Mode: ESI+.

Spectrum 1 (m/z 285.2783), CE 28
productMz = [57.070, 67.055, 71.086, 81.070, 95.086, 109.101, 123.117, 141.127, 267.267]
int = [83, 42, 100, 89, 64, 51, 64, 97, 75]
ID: C18H37O2+; most likely C18H36O2 as [M+H]+. No structure assigned.
Assigned peaks: 57.070 = C4H9+; 67.055 = C5H7+; 71.086 = C5H11+; 81.070 = C6H9+; 95.086 = C7H11+ (loss of C11H26O2); 109.101 = C8H13+ (loss of C10H24O2); 123.117 = C9H15+ (loss of C9H22O2); 141.127 = C9H17O+ (loss of C9H20O); 267.267 = C18H35O+ (loss of H2O)

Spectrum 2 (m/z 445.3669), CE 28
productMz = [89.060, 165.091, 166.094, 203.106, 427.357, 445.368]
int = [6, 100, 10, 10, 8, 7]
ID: Composition C29H49O3+; not identified further. Likely class: Prenol lipids.
Assigned peaks: 165.091 = C10H13O2+; 203.106 = C13H15O2+; 427.357 = C29H47O2+ (loss of H2O); 445.368 = C29H49O3+ (precursor)

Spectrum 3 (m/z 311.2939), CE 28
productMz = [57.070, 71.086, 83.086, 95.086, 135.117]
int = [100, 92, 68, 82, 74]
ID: C20H39O2+; most likely C20H38O2 as [M+H]+. No structure assigned.
Assigned peaks: 57.070 = C4H9+; 71.086 = C5H11+; 83.086 = C6H11+; 95.086 = C7H11+; 135.117 = C10H15+ (loss of C10H24O2)

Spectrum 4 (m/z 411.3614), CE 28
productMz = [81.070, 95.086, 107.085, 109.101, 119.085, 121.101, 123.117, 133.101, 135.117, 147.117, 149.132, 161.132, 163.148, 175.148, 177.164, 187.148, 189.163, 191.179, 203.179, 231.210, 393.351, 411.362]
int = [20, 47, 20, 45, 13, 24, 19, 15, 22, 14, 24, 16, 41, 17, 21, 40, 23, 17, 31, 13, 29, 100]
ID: Composition C29H47O+; not identified further. Likely class: Prenol lipids.
Assigned peaks: 81.070 = C6H9+; 95.086 = C7H11+; 107.085 = C8H11+; 109.101 = C8H13+; 119.085 = C9H11+; 121.101 = C9H13+; 123.117 = C9H15+; 133.101 = C10H13+; 135.117 = C10H15+; 147.117 = C11H15+; 149.132 = C11H17+; 161.132 = C12H17+; 163.148 = C12H19+; 175.148 = C13H19+; 177.164 = C13H21+; 187.148 = C14H19+; 189.163 = C14H21+; 191.179 = C14H23+; 203.179 = C15H23+; 231.210 = C17H27+ (loss of C12H20O); 393.351 = C29H45+ (loss of H2O); 411.362 = C29H47O+ (precursor)

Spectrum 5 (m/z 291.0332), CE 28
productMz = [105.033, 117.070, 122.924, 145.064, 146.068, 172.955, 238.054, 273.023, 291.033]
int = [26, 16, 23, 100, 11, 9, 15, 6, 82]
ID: C16H13Cl2O+; most likely C16H12Cl2O as [M+H]+. No structure assigned.
Assigned peaks: 105.033 = C7H5O+ (loss of C9H8Cl2); 117.070 = C9H9+ (loss of C7H4Cl2O); 145.064 = C10H9O+ (loss of C6H4Cl2); 172.955 = C7H3Cl2O+ (loss of C9H10); 238.054 = C16H11Cl+•; 273.023 = C16H11Cl2+ (loss of H2O); 291.033 = C16H13Cl2O+ (precursor)
Ranked candidates for C16H12Cl2O [M+H]+: 4-(3,4-dichlorophenyl)-3,4-dihydro-2H-naphthalen-1-one, O=C1CCC(c2ccc(Cl)c(Cl)c2)c2ccccc21: 0.49; 4-(2,4-dichlorophenyl)-3,4-dihydro-2H-naphthalen-1-one, O=C1CCC(c2ccc(Cl)cc2Cl)c2ccccc21: 0.08; 4-(2,3-dichlorophenyl)-3,4-dihydro-2H-naphthalen-1-one, O=C1CCC(c2cccc(Cl)c2Cl)c2ccccc21: 0.03; not listed: 0.40

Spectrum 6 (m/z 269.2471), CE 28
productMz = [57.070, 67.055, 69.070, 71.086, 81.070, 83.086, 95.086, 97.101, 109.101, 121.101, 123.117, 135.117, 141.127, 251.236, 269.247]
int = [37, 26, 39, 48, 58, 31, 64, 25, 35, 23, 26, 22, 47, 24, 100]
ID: Composition C17H33O2+; not identified further.
Assigned peaks: 57.070 = C4H9+; 67.055 = C5H7+; 69.070 = C5H9+; 71.086 = C5H11+ (loss of C12H22O2); 81.070 = C6H9+ (loss of C11H24O2); 83.086 = C6H11+ (loss of C11H22O2); 95.086 = C7H11+ (loss of C10H22O2); 97.101 = C7H13+ (loss of C10H20O2); 109.101 = C8H13+ (loss of C9H20O2); 121.101 = C9H13+ (loss of C8H20O2); 123.117 = C9H15+ (loss of C8H18O2); 135.117 = C10H15+ (loss of C7H18O2); 141.127 = C9H17O+ (loss of C8H16O); 251.236 = C17H31O+ (loss of H2O); 269.247 = C17H33O2+ (precursor)

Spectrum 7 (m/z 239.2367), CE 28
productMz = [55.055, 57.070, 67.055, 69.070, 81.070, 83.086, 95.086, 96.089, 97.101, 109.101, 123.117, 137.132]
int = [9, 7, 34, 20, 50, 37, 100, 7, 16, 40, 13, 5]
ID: Composition C16H31O+; not identified further.
Assigned peaks: 55.055 = C4H7+ (loss of C12H24O); 57.070 = C4H9+ (loss of C12H22O); 67.055 = C5H7+ (loss of C11H24O); 69.070 = C5H9+ (loss of C11H22O); 81.070 = C6H9+ (loss of C10H22O); 83.086 = C6H11+ (loss of C10H20O); 95.086 = C7H11+ (loss of C9H20O); 97.101 = C7H13+ (loss of C9H18O); 109.101 = C8H13+ (loss of C8H18O); 123.117 = C9H15+ (loss of C7H16O); 137.132 = C10H17+ (loss of C6H14O)

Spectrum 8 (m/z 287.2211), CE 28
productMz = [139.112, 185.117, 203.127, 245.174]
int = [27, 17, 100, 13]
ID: C16H31O4+; most likely C16H30O4 as [M+H]+. No structure assigned.
Assigned peaks: 139.112 = C9H15O+ (loss of C7H16O3); 185.117 = C10H17O3+ (loss of C6H14O); 203.127 = C10H19O4+ (loss of C6H12); 245.174 = C13H25O4+ (loss of C3H6)
Ranked candidates for C16H30O4 [M+H]+: Diisopropyl sebacate, CC(C)OC(=O)CCCCCCCCC(=O)OC(C)C: 0.12; not listed: 0.88
